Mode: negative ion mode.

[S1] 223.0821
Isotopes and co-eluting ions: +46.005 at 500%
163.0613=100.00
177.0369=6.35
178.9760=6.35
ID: Ion formula C8H15O7-; adduct and structure open. Estimated probability 0.92. Observed at 358 s. CE 35.
Peaks: 163.0613: C6H11O5-

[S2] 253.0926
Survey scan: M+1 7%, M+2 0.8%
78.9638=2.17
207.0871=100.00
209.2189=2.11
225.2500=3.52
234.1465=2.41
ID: Ion formula C9H17O8-; adduct and structure open. Estimated probability 0.96. Observed at 1346 s. CE 35.
Peaks: 207.0871: C8H15O6-

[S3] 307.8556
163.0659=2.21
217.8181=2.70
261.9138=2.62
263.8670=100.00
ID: Ion formula C7H4Br2NO3-; adduct and structure open. Estimated probability 0.90. Observed at 345 s. CE 35.
Ranked candidates for C7H5Br2NO3 [M-H]-: 2-amino-4,6-dibromo-3-hydroxybenzoic acid, Nc1c(O)c(Br)cc(Br)c1C(=O)O 0.22; 4-amino-3,5-dibromo-2-hydroxybenzoic acid, Nc1c(Br)cc(C(=O)O)c(O)c1Br 0.05; something else 0.73
Peaks: 263.8670: C6H4Br2NO-

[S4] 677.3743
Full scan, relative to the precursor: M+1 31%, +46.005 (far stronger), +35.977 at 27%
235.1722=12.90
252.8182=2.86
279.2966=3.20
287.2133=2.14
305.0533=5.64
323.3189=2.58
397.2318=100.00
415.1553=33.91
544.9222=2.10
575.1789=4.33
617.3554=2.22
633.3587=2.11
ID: Formula only (level 4): C36H48F2N8O3, [M-H]-. Observed at 4638 s. CE 35.
Peaks: 235.1722: C12H24FO3-; 397.2318: C21H31F2N2O3-; 415.1553: C22H18FN7O-•

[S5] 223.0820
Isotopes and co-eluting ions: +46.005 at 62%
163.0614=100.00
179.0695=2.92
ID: Ion formula C8H15O7-; adduct and structure open. Estimated probability 0.90. Observed at 4665 s. CE 35.
Peaks: 163.0614: C6H11O5-

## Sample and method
Listed for the study as a whole: Petroselinum crispum, blank sample
MS platform: LTQ-FT (Thermo Fisher Scientific)
Sample: treatment: cultivation shelf grown; cultivar: Paramount; organism: Petroselinum crispum; tissue: shoot
Study: LC-MS analysis of parsley
Accession: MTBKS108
